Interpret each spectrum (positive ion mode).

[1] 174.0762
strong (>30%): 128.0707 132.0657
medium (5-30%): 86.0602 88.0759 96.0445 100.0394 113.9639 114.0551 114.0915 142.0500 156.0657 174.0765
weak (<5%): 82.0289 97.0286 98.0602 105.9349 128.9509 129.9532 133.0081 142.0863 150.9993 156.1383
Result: Likely formula C7H11NO4 ([M+H]+, ion C7H12NO4+). Observed at 53 s.
Peak formulas, by exact mass: 174.0765 = precursor | 156.0657 = C7H10NO3+ (H2O lost) | 142.0500 = C6H8NO3+ (CH4O lost) | 132.0657 = C5H10NO3+ (C2H2O lost) | 128.0707 = C6H10NO2+ (CH2O2 lost) | 114.0551 = C5H8NO2+ (C2H4O2 lost) | 100.0394 = C4H6NO2+ (C3H6O2 lost) | 98.0602 = C5H8NO+ (C2H4O3 lost) | 96.0445 = C5H6NO+ (C2H6O3 lost) | 88.0759 = C4H10NO+ (C3H2O3 lost) | 86.0602 = C4H8NO+ (C3H4O3 lost)

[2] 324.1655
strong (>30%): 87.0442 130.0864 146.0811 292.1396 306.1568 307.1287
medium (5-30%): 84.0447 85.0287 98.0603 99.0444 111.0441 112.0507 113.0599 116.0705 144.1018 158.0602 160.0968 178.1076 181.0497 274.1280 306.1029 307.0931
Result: Best ion formula, uncertain: C13H26NO8+. Observed at 55 s.
Peak formulas, by exact mass: 292.1396 = C12H22NO7+ (CH4O lost) | 274.1280 = C12H20NO6+ (CH6O2 lost) | 178.1076 = C7H16NO4+ | 160.0968 = C7H14NO3+ | 158.0602 = C10H8NO+ | 146.0811 = C6H12NO3+ | 144.1018 = C7H14NO2+ | 130.0864 = C6H12NO2+ | 116.0705 = C5H10NO2+ | 113.0599 = C6H9O2+ | 111.0441 = C6H7O2+ | 99.0444 = C5H7O2+ | 98.0603 = C5H8NO+ | 87.0442 = C4H7O2+ | 85.0287 = C4H5O2+ | 84.0447 = C4H6NO+

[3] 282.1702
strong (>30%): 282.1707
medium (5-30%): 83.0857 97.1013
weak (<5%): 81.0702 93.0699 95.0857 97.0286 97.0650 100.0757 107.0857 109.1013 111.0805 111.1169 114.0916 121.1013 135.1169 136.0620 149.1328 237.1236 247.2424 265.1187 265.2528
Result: Ion formula C15H24NO4+; adduct and structure open. Observed at 51 s.
Peak formulas, by exact mass: 282.1707 = precursor | 149.1328 = C11H17+ | 135.1169 = C10H15+ | 121.1013 = C9H13+ | 114.0916 = C6H12NO+ | 111.1169 = C8H15+ | 111.0805 = C7H11O+ | 109.1013 = C8H13+ | 107.0857 = C8H11+ | 100.0757 = C5H10NO+ | 97.1013 = C7H13+ | 97.0650 = C6H9O+ | 97.0286 = C5H5O2+ | 95.0857 = C7H11+ | 93.0699 = C7H9+ | 83.0857 = C6H11+ | 81.0702 = C6H9+

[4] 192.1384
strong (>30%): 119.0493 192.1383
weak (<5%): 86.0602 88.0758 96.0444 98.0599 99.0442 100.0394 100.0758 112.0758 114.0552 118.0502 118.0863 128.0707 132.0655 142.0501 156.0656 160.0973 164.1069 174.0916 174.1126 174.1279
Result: Ion formula C12H18NO+; adduct and structure open. Observed at 49 s.
Peak formulas, by exact mass: 192.1383 = precursor | 174.1279 = C12H16N+ (H2O lost) | 164.1069 = C10H14NO+ (C2H4 lost) | 119.0493 = C8H7O+ (C4H11N lost) | 100.0758 = C5H10NO+ (C7H8 lost) | 98.0599 = C5H8NO+ (C7H10 lost) | 88.0758 = C4H10NO+ | 86.0602 = C4H8NO+

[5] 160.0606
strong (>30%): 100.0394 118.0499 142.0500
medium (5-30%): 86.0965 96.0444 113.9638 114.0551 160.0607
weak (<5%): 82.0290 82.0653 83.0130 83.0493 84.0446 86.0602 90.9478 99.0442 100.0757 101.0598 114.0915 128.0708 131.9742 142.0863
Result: Likely formula C6H9NO4 ([M+H]+, ion C6H10NO4+). Observed at 54 s.
Peak formulas, by exact mass: 160.0607 = precursor | 142.0500 = C6H8NO3+ (H2O lost) | 118.0499 = C4H8NO3+ (C2H2O lost) | 114.0551 = C5H8NO2+ (CH2O2 lost) | 100.0394 = C4H6NO2+ (C2H4O2 lost) | 96.0444 = C5H6NO+ (CH2O2 + H2O lost)

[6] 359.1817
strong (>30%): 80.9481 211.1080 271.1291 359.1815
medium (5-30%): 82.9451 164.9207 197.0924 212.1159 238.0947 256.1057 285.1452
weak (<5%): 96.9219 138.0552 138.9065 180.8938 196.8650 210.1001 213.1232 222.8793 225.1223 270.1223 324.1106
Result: No annotation. Observed at 44 s.

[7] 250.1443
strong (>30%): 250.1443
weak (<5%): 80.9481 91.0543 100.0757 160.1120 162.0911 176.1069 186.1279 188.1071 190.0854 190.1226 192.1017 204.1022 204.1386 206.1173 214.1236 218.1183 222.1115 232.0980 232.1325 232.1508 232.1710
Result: Ion formula C14H20NO3+; adduct and structure open. Observed at 42 s.
Peak formulas, by exact mass: 250.1443 = precursor | 232.1325 = C14H18NO2+ (H2O lost) | 218.1183 = C13H16NO2+ (CH4O lost) | 214.1236 = C14H16NO+ (2 H2O lost) | 206.1173 = C12H16NO2+ (C2H4O lost) | 204.1386 = C13H18NO+ (CH2O2 lost) | 204.1022 = C12H14NO2+ (C2H6O lost) | 192.1017 = C11H14NO2+ (C3H6O lost) | 190.1226 = C12H16NO+ (C2H4O2 lost) | 190.0854 = C11H12NO2+ (C3H8O lost) | 188.1071 = C12H14NO+ (C2H6O2 lost) | 186.1279 = C13H16N+ (CH2O2 + H2O lost) | 176.1069 = C11H14NO+ (C3H6O2 lost) | 162.0911 = C10H12NO+ (C4H8O2 lost) | 160.1120 = C11H14N+ (C3H6O3 lost) | 100.0757 = C5H10NO+ | 91.0543 = C7H7+

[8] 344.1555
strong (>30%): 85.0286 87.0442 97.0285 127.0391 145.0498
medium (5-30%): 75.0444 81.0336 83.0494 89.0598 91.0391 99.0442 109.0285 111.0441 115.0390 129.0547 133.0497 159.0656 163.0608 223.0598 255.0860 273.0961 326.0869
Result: Likely formula C12H22O10 ([M+NH4]+, ion C12H26NO10+). Likely class: Organooxygen compounds. Observed at 54 s.
Peak formulas, by exact mass: 273.0961 = C12H17O7+ (H9NO3 lost) | 255.0860 = C12H15O6+ (H11NO4 lost) | 163.0608 = C6H11O5+ | 159.0656 = C7H11O4+ | 145.0498 = C6H9O4+ | 133.0497 = C5H9O4+ | 129.0547 = C6H9O3+ | 127.0391 = C6H7O3+ | 115.0390 = C5H7O3+ | 111.0441 = C6H7O2+ | 109.0285 = C6H5O2+ | 99.0442 = C5H7O2+ | 97.0285 = C5H5O2+ | 91.0391 = C3H7O3+ | 89.0598 = C4H9O2+ | 87.0442 = C4H7O2+ | 85.0286 = C4H5O2+ | 83.0494 = C5H7O+ | 81.0336 = C5H5O+ | 75.0444 = C3H7O2+

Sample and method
Source given for the study: environmental samples
MS platform: Q Exactive
Study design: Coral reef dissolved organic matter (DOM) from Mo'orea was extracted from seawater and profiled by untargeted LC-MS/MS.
Setting: coral reef, Mo'orea
Material: seawater DOM (PPL extract)
Method: Q Exactive LC-MS/MS, PPL extract
Data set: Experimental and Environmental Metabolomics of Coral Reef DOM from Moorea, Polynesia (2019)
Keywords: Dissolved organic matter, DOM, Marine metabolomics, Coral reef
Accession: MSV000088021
